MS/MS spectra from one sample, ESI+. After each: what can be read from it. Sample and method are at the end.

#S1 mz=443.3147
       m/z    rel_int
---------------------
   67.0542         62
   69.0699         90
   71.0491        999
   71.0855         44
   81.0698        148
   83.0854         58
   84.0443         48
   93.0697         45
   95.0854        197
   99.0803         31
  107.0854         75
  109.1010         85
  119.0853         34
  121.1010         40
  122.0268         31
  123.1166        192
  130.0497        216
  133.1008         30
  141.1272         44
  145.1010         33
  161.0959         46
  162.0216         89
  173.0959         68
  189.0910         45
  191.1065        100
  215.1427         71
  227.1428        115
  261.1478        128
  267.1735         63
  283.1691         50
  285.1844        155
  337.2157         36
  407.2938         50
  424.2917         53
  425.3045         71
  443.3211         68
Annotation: Ion formula C28H43O4+; adduct and structure open. Retention 370 s.
Peaks: 67.0542 = C5H7+; 69.0699 = C5H9+; 71.0491 = C4H7O+; 71.0855 = C5H11+; 81.0698 = C6H9+; 83.0854 = C6H11+; 93.0697 = C7H9+; 95.0854 = C7H11+; 107.0854 = C8H11+; 109.1010 = C8H13+; 123.1166 = C9H15+; 141.1272 = C9H17O+; 161.0959 = C11H13O+; 173.0959 = C12H13O+; 189.0910 = C12H13O2+; 191.1065 = C12H15O2+; 215.1427 = C15H19O+; 227.1428 = C16H19O+; 261.1478 = C16H21O3+; 267.1735 = C19H23O+; 283.1691 = C19H23O2+; 285.1844 = C19H25O2+; 407.2938 = C28H39O2+ (loss of 2 H2O); 425.3045 = C28H41O3+ (loss of H2O)

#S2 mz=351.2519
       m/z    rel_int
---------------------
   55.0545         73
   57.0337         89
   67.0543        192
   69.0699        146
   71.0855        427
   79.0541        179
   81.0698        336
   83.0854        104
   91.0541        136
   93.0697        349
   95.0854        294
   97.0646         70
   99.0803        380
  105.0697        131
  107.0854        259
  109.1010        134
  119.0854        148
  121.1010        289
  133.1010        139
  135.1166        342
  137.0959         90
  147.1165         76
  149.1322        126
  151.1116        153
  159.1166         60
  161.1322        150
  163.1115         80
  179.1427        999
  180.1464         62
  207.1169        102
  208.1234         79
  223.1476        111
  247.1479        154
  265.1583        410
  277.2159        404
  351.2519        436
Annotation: Ion formula C21H35O4+; adduct and structure open. Retention 371 s.
Peaks: 55.0545 = C4H7+; 57.0337 = C3H5O+; 67.0543 = C5H7+; 69.0699 = C5H9+; 71.0855 = C5H11+; 79.0541 = C6H7+; 81.0698 = C6H9+; 83.0854 = C6H11+; 91.0541 = C7H7+; 93.0697 = C7H9+; 95.0854 = C7H11+; 97.0646 = C6H9O+; 99.0803 = C6H11O+; 105.0697 = C8H9+; 107.0854 = C8H11+; 109.1010 = C8H13+; 119.0854 = C9H11+; 121.1010 = C9H13+; 133.1010 = C10H13+; 135.1166 = C10H15+; 137.0959 = C9H13O+; 147.1165 = C11H15+; 149.1322 = C11H17+; 151.1116 = C10H15O+; 159.1166 = C12H15+; 161.1322 = C12H17+; 163.1115 = C11H15O+; 179.1427 = C12H19O+; 277.2159 = C18H29O2+ (loss of C3H6O2); 351.2519 = precursor

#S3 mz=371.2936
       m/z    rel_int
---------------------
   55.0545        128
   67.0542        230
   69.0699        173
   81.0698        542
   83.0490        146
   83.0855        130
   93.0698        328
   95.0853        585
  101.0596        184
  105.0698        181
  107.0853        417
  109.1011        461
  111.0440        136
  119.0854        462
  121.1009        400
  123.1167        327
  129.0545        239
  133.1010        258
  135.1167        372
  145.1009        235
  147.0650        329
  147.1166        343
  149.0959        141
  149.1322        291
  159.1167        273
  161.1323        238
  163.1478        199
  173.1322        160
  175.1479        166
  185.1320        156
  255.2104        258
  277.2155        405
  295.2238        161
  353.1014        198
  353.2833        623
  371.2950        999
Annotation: Ion formula C25H39O2+; adduct and structure open. Retention 372 s.
Peaks: 55.0545 = C4H7+; 67.0542 = C5H7+; 69.0699 = C5H9+; 81.0698 = C6H9+; 83.0490 = C5H7O+; 83.0855 = C6H11+; 93.0698 = C7H9+; 95.0853 = C7H11+; 101.0596 = C5H9O2+; 105.0698 = C8H9+; 107.0853 = C8H11+; 109.1011 = C8H13+; 111.0440 = C6H7O2+; 119.0854 = C9H11+; 121.1009 = C9H13+; 123.1167 = C9H15+; 133.1010 = C10H13+; 135.1167 = C10H15+; 145.1009 = C11H13+; 147.1166 = C11H15+; 149.0959 = C10H13O+; 149.1322 = C11H17+; 159.1167 = C12H15+; 161.1323 = C12H17+; 163.1478 = C12H19+; 173.1322 = C13H17+; 175.1479 = C13H19+; 185.1320 = C14H17+; 255.2104 = C19H27+; 277.2155 = C18H29O2+ (loss of C7H10); 353.2833 = C25H37O+ (loss of H2O); 371.2950 = precursor

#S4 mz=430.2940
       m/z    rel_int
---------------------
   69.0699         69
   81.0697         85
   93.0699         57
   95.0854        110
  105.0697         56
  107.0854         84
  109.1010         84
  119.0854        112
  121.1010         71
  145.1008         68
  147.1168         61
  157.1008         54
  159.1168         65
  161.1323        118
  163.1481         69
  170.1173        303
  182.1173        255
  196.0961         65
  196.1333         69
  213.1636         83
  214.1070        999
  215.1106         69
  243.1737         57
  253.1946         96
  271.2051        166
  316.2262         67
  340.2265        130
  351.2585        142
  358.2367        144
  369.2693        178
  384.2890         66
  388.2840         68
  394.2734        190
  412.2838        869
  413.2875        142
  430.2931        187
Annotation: Level 3: C26H39NO4 | [M+H]+ | CCC(C)c1c(O)c(C(=O)C2C3C(C)CC(C)CC3C=CC2C2(C)OC2C)c(O)n1C or isomer. Retention 372 s.
Peaks: 69.0699 = C5H9+; 81.0697 = C6H9+; 95.0854 = C7H11+; 105.0697 = C8H9+; 107.0854 = C8H11+; 109.1010 = C8H13+; 119.0854 = C9H11+; 121.1010 = C9H13+; 145.1008 = C11H13+; 147.1168 = C11H15+; 159.1168 = C12H15+; 161.1323 = C12H17+; 163.1481 = C12H19+; 170.1173 = C9H16NO2+; 182.1173 = C10H16NO2+; 196.0961 = C10H14NO3+; 196.1333 = C11H18NO2+; 213.1636 = C16H21+; 214.1070 = C10H16NO4+; 243.1737 = C17H23O+; 316.2262 = C20H30NO2+; 340.2265 = C22H30NO2+ (loss of C4H10O2); 358.2367 = C22H32NO3+ (loss of C4H8O); 384.2890 = C25H38NO2+ (loss of CH2O2); 388.2840 = C24H38NO3+ (loss of C2H2O); 394.2734 = C26H36NO2+ (loss of 2 H2O); 412.2838 = C26H38NO3+ (loss of H2O); 430.2931 = precursor

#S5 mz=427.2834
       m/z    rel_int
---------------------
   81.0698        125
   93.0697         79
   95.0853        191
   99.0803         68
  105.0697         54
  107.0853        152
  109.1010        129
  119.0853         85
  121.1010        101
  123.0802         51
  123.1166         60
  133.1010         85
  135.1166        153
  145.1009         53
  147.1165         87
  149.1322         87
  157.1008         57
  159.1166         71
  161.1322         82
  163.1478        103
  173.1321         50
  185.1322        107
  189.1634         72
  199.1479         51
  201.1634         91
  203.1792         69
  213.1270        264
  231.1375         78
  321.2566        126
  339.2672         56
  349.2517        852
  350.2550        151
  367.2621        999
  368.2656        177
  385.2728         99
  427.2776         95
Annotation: Ion formula C27H39O4+; adduct and structure open. Retention 373 s.
Peaks: 81.0698 = C6H9+; 93.0697 = C7H9+; 95.0853 = C7H11+; 99.0803 = C6H11O+; 105.0697 = C8H9+; 107.0853 = C8H11+; 109.1010 = C8H13+; 119.0853 = C9H11+; 121.1010 = C9H13+; 123.0802 = C8H11O+; 123.1166 = C9H15+; 133.1010 = C10H13+; 135.1166 = C10H15+; 145.1009 = C11H13+; 147.1165 = C11H15+; 149.1322 = C11H17+; 157.1008 = C12H13+; 159.1166 = C12H15+; 161.1322 = C12H17+; 163.1478 = C12H19+; 173.1321 = C13H17+; 185.1322 = C14H17+; 189.1634 = C14H21+; 199.1479 = C15H19+; 201.1634 = C15H21+; 203.1792 = C15H23+; 213.1270 = C15H17O+; 231.1375 = C15H19O2+; 321.2566 = C24H33+; 339.2672 = C24H35O+ (loss of C3H4O3); 349.2517 = C25H33O+ (loss of C2H6O3); 367.2621 = C25H35O2+ (loss of C2H4O2); 385.2728 = C25H37O3+ (loss of C2H2O)

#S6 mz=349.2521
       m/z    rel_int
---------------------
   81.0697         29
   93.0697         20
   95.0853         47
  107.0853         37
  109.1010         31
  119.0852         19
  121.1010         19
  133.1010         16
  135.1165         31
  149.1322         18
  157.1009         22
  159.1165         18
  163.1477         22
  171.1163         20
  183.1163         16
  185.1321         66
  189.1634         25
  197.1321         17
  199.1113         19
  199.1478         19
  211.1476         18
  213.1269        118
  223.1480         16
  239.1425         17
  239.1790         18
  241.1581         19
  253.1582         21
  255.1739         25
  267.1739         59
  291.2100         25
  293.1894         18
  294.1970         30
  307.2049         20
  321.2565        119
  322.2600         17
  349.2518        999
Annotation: Ion formula C25H33O+; adduct and structure open. Retention 374 s.
Peaks: 81.0697 = C6H9+; 93.0697 = C7H9+; 95.0853 = C7H11+; 107.0853 = C8H11+; 109.1010 = C8H13+; 119.0852 = C9H11+; 121.1010 = C9H13+; 133.1010 = C10H13+; 135.1165 = C10H15+; 149.1322 = C11H17+; 157.1009 = C12H13+; 159.1165 = C12H15+; 163.1477 = C12H19+; 171.1163 = C13H15+; 183.1163 = C14H15+; 185.1321 = C14H17+; 189.1634 = C14H21+; 197.1321 = C15H17+; 199.1113 = C14H15O+; 199.1478 = C15H19+; 211.1476 = C16H19+; 213.1269 = C15H17O+; 223.1480 = C17H19+; 239.1425 = C17H19O+; 239.1790 = C18H23+; 241.1581 = C17H21O+; 253.1582 = C18H21O+ (loss of C7H12); 255.1739 = C18H23O+ (loss of C7H10); 267.1739 = C19H23O+ (loss of C6H10); 291.2100 = C22H27+ (loss of C3H6O); 293.1894 = C21H25O+ (loss of C4H8); 294.1970 = C21H26O+•; 307.2049 = C22H27O+ (loss of C3H6); 321.2565 = C24H33+ (loss of CO); 349.2518 = precursor

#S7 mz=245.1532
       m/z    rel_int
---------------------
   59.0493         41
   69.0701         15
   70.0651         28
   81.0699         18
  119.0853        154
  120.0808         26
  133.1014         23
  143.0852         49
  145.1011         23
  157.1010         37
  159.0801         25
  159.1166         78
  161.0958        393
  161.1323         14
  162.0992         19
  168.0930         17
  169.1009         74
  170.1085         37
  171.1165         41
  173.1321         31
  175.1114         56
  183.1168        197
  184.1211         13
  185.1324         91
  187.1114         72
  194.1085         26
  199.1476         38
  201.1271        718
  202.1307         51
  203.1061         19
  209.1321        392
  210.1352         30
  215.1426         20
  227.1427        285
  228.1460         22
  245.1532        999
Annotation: Ion formula C16H21O2+; adduct and structure open. May be an in-source fragment. Retention 374 s.
Peaks: 59.0493 = C3H7O+; 119.0853 = C9H11+; 143.0852 = C11H11+; 157.1010 = C12H13+ (loss of C4H8O2); 159.1166 = C12H15+ (loss of C4H6O2); 161.0958 = C11H13O+ (loss of C5H8O); 169.1009 = C13H13+ (loss of C3H8O2); 171.1165 = C13H15+ (loss of C3H6O2); 173.1321 = C13H17+ (loss of C3H4O2); 175.1114 = C12H15O+ (loss of C4H6O); 183.1168 = C14H15+ (loss of C2H6O2); 185.1324 = C14H17+ (loss of C2H4O2); 187.1114 = C13H15O+ (loss of C3H6O); 199.1476 = C15H19+ (loss of CH2O2); 201.1271 = C14H17O+ (loss of C2H4O); 209.1321 = C16H17+ (loss of 2 H2O); 227.1427 = C16H19O+ (loss of H2O); 245.1532 = precursor

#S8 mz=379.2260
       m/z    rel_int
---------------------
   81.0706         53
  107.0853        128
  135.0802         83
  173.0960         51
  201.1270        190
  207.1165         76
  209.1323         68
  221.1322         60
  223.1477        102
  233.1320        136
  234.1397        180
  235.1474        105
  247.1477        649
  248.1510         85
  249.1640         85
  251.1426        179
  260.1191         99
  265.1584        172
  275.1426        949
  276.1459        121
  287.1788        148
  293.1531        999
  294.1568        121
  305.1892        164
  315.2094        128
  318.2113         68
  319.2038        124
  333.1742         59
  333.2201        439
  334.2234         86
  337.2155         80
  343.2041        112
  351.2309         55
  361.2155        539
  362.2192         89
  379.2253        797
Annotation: Ion formula C25H31O3+; adduct and structure open. Retention 375 s.
Peaks: 81.0706 = C6H9+; 107.0853 = C8H11+; 135.0802 = C9H11O+; 173.0960 = C12H13O+; 201.1270 = C14H17O+; 207.1165 = C16H15+; 209.1323 = C16H17+; 221.1322 = C17H17+; 223.1477 = C17H19+; 233.1320 = C18H17+; 234.1397 = C18H18+•; 235.1474 = C18H19+; 247.1477 = C19H19+; 249.1640 = C19H21+; 251.1426 = C18H19O+; 265.1584 = C19H21O+; 275.1426 = C20H19O+; 287.1788 = C22H23+ (loss of C3H8O3); 293.1531 = C20H21O2+ (loss of C5H10O); 305.1892 = C22H25O+ (loss of C3H6O2); 315.2094 = C24H27+ (loss of CH2O2 + H2O); 333.2201 = C24H29O+ (loss of CH2O2); 337.2155 = C23H29O2+ (loss of C2H2O); 343.2041 = C25H27O+ (loss of 2 H2O); 351.2309 = C24H31O2+ (loss of CO); 361.2155 = C25H29O2+ (loss of H2O); 379.2253 = precursor

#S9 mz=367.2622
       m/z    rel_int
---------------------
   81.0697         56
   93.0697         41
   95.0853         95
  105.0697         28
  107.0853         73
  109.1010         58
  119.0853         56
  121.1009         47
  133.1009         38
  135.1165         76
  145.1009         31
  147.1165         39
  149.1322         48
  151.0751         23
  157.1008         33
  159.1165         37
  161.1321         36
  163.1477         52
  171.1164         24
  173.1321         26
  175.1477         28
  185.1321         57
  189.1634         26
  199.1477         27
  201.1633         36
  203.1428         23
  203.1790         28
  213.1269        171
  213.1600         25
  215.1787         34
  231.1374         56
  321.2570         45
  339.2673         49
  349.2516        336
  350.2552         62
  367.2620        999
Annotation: Ion formula C25H35O2+; adduct and structure open. Likely class: Prenol lipids. Retention 375 s.
Peaks: 81.0697 = C6H9+; 93.0697 = C7H9+; 95.0853 = C7H11+; 105.0697 = C8H9+; 107.0853 = C8H11+; 109.1010 = C8H13+; 119.0853 = C9H11+; 121.1009 = C9H13+; 133.1009 = C10H13+; 135.1165 = C10H15+; 145.1009 = C11H13+; 147.1165 = C11H15+; 149.1322 = C11H17+; 151.0751 = C9H11O2+; 157.1008 = C12H13+; 159.1165 = C12H15+; 161.1321 = C12H17+; 163.1477 = C12H19+; 171.1164 = C13H15+; 173.1321 = C13H17+; 175.1477 = C13H19+; 185.1321 = C14H17+; 189.1634 = C14H21+; 199.1477 = C15H19+; 201.1633 = C15H21+; 203.1428 = C14H19O+; 203.1790 = C15H23+; 213.1269 = C15H17O+; 215.1787 = C16H23+; 231.1374 = C15H19O2+; 321.2570 = C24H33+ (loss of CH2O2); 339.2673 = C24H35O+ (loss of CO); 349.2516 = C25H33O+ (loss of H2O); 367.2620 = precursor

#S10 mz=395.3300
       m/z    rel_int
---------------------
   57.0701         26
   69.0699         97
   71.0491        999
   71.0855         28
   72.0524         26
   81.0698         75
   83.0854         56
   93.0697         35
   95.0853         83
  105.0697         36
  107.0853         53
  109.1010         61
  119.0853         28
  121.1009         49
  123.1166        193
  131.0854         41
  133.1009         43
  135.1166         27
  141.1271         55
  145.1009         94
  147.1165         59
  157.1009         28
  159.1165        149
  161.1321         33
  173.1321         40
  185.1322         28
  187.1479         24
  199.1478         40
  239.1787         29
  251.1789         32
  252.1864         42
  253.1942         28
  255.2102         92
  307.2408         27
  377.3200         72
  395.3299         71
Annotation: Ion formula C28H43O+; adduct and structure open. Retention 377 s.
Peaks: 69.0699 = C5H9+; 71.0491 = C4H7O+; 81.0698 = C6H9+; 83.0854 = C6H11+; 95.0853 = C7H11+; 107.0853 = C8H11+; 109.1010 = C8H13+; 121.1009 = C9H13+; 123.1166 = C9H15+; 131.0854 = C10H11+; 133.1009 = C10H13+; 141.1271 = C9H17O+; 145.1009 = C11H13+; 147.1165 = C11H15+; 159.1165 = C12H15+; 199.1478 = C15H19+; 255.2102 = C19H27+; 377.3200 = C28H41+ (loss of H2O); 395.3299 = precursor

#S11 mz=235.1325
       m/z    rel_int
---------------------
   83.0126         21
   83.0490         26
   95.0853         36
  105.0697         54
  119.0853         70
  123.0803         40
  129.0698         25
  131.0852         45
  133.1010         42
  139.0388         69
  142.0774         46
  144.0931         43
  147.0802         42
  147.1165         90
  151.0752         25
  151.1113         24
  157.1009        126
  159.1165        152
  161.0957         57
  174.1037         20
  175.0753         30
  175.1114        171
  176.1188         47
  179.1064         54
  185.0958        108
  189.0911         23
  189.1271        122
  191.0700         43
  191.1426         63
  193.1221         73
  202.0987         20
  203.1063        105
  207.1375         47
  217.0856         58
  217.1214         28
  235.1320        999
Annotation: Ion formula C14H19O3+; adduct and structure open. Likely class: Pyrans. Retention 378 s.
Peaks: 83.0126 = C4H3O2+; 83.0490 = C5H7O+; 95.0853 = C7H11+; 105.0697 = C8H9+; 119.0853 = C9H11+; 123.0803 = C8H11O+; 129.0698 = C10H9+; 131.0852 = C10H11+; 133.1010 = C10H13+; 139.0388 = C7H7O3+ (loss of C7H12); 142.0774 = C11H10+•; 144.0931 = C11H12+•; 147.0802 = C10H11O+ (loss of C4H8O2); 147.1165 = C11H15+ (loss of C3H4O3); 151.0752 = C9H11O2+ (loss of C5H8O); 151.1113 = C10H15O+ (loss of C4H4O2); 157.1009 = C12H13+ (loss of C2H6O3); 159.1165 = C12H15+ (loss of C2H4O3); 161.0957 = C11H13O+ (loss of C3H6O2); 174.1037 = C12H14O+•; 175.0753 = C11H11O2+ (loss of C3H8O); 175.1114 = C12H15O+ (loss of C2H4O2); 176.1188 = C12H16O+•; 179.1064 = C11H15O2+ (loss of C3H4O); 185.0958 = C13H13O+ (loss of CH6O2); 189.0911 = C12H13O2+ (loss of C2H6O); 189.1271 = C13H17O+ (loss of CH2O2); 191.0700 = C11H11O3+ (loss of C3H8); 191.1426 = C13H19O+ (loss of CO2); 193.1221 = C12H17O2+ (loss of C2H2O); 202.0987 = C13H14O2+•; 203.1063 = C13H15O2+ (loss of CH4O); 207.1375 = C13H19O2+ (loss of CO); 217.1214 = C14H17O2+ (loss of H2O); 235.1320 = precursor

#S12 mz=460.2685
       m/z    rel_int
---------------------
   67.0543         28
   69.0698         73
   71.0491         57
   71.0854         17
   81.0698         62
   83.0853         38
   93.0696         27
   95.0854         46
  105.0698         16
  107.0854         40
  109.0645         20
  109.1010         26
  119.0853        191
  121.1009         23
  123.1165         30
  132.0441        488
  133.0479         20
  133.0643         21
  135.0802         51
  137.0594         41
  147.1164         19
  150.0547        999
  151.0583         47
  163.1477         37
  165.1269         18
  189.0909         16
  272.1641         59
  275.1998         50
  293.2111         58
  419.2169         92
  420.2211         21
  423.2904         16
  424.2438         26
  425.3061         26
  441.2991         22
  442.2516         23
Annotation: Ion formula C26H38NO6+; adduct and structure open. Retention 379 s.
Peaks: 69.0698 = C5H9+; 71.0491 = C4H7O+; 81.0698 = C6H9+; 95.0854 = C7H11+; 119.0853 = C9H11+; 132.0441 = C8H6NO+; 135.0802 = C9H11O+; 137.0594 = C8H9O2+; 150.0547 = C8H8NO2+; 272.1641 = C17H22NO2+; 275.1998 = C18H27O2+; 293.2111 = C18H29O3+

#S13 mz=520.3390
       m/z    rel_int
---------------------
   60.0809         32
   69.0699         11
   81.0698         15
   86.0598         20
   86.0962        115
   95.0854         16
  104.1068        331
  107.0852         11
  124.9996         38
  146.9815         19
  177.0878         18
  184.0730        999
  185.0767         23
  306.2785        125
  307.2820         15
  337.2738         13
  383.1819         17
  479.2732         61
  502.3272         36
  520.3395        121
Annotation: LPC 18:2, C26H50NO7P, [M+H]+; lysophosphatidylcholine by its class-specific fragments. Retention 379 s.
Peaks: 86.0962 = C5H12N+; 104.1068 = C5H14NO+; 184.0730 = C5H15NO4P+; 306.2785 = C20H36NO+; 520.3395 = precursor

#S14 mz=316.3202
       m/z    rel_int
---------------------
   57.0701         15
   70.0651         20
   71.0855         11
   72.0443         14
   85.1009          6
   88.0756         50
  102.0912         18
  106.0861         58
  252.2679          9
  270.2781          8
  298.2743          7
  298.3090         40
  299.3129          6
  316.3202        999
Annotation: Ion formula C19H42NO2+; adduct and structure open. Retention 380 s.
Peaks: 57.0701 = C4H9+; 71.0855 = C5H11+; 85.1009 = C6H13+; 252.2679 = C17H34N+ (loss of C2H8O2); 270.2781 = C17H36NO+ (loss of C2H6O); 298.3090 = C19H40NO+ (loss of H2O); 316.3202 = precursor

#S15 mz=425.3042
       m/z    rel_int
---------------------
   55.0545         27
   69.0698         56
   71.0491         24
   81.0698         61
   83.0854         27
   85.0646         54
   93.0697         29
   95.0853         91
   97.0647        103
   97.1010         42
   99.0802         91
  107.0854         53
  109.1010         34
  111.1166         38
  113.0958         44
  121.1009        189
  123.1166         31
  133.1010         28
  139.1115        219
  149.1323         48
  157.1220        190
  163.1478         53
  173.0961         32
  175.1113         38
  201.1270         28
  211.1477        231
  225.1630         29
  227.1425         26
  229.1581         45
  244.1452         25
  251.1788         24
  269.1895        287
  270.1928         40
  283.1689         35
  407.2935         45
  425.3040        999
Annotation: Ion formula probably C28H41O3+. Retention 381 s.
Peaks: 55.0545 = C4H7+; 69.0698 = C5H9+; 71.0491 = C4H7O+; 81.0698 = C6H9+; 83.0854 = C6H11+; 85.0646 = C5H9O+; 93.0697 = C7H9+; 95.0853 = C7H11+; 97.0647 = C6H9O+; 97.1010 = C7H13+; 99.0802 = C6H11O+; 107.0854 = C8H11+; 109.1010 = C8H13+; 111.1166 = C8H15+; 113.0958 = C7H13O+; 121.1009 = C9H13+; 123.1166 = C9H15+; 133.1010 = C10H13+; 139.1115 = C9H15O+; 149.1323 = C11H17+; 157.1220 = C9H17O2+; 163.1478 = C12H19+; 173.0961 = C12H13O+; 175.1113 = C12H15O+; 201.1270 = C14H17O+; 211.1477 = C16H19+; 225.1630 = C17H21+; 227.1425 = C16H19O+; 229.1581 = C16H21O+; 251.1788 = C19H23+; 269.1895 = C19H25O+; 283.1689 = C19H23O2+; 407.2935 = C28H39O2+ (loss of H2O); 425.3040 = precursor

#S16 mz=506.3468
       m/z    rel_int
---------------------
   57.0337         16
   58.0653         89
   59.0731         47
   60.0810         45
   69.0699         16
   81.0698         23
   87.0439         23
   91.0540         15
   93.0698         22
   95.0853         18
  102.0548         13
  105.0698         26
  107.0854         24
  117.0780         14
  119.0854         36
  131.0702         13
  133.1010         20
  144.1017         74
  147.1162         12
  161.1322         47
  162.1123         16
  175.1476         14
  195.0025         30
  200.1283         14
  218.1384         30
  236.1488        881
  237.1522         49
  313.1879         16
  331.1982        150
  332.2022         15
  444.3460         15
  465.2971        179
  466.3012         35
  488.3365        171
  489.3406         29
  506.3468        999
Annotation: LDGTS 19:5, C29H47NO6, [M+H]+; lyso-DGTS or lyso-DGTA betaine lipid by its class-specific fragments. Retention 381 s.
Peaks: 58.0653 = C3H8N+; 119.0854 = C9H11+; 144.1017 = C7H14NO2+; 161.1322 = C12H17+; 236.1488 = C10H22NO5+; 488.3365 = C29H46NO5+ (loss of H2O); 506.3468 = precursor

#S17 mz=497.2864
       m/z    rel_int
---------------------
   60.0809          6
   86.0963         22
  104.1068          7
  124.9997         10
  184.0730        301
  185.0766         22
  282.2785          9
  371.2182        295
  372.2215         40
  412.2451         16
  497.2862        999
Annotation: No annotation. Retention 382 s.

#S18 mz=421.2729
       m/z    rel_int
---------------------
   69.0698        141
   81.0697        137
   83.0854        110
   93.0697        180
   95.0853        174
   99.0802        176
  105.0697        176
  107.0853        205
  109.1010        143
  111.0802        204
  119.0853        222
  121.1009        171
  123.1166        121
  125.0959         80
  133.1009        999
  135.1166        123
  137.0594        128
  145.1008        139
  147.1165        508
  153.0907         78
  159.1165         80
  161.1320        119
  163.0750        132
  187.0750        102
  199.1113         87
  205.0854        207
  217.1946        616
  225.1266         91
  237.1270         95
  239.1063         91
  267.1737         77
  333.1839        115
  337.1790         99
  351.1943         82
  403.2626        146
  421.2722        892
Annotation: Ion formula C28H37O3+; adduct and structure open. Retention 384 s.
Peaks: 69.0698 = C5H9+; 81.0697 = C6H9+; 83.0854 = C6H11+; 93.0697 = C7H9+; 95.0853 = C7H11+; 99.0802 = C6H11O+; 105.0697 = C8H9+; 107.0853 = C8H11+; 109.1010 = C8H13+; 111.0802 = C7H11O+; 119.0853 = C9H11+; 121.1009 = C9H13+; 123.1166 = C9H15+; 125.0959 = C8H13O+; 133.1009 = C10H13+; 135.1166 = C10H15+; 137.0594 = C8H9O2+; 145.1008 = C11H13+; 147.1165 = C11H15+; 153.0907 = C9H13O2+; 159.1165 = C12H15+; 161.1320 = C12H17+; 163.0750 = C10H11O2+; 187.0750 = C12H11O2+; 199.1113 = C14H15O+; 205.0854 = C12H13O3+; 217.1946 = C16H25+; 225.1266 = C16H17O+; 237.1270 = C17H17O+; 239.1063 = C16H15O2+; 267.1737 = C19H23O+; 333.1839 = C23H25O2+ (loss of C5H12O); 337.1790 = C22H25O3+ (loss of C6H12); 351.1943 = C23H27O3+ (loss of C5H10); 403.2626 = C28H35O2+ (loss of H2O); 421.2722 = precursor

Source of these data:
Sample origin: Alternaria
MS platform: Q Exactive
Material: fungal culture extract
Method: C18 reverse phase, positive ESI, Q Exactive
Extract: ethyl acetate
Time: 3 weeks
Study: Chemical and Genetic Fungal Diversity
Accession: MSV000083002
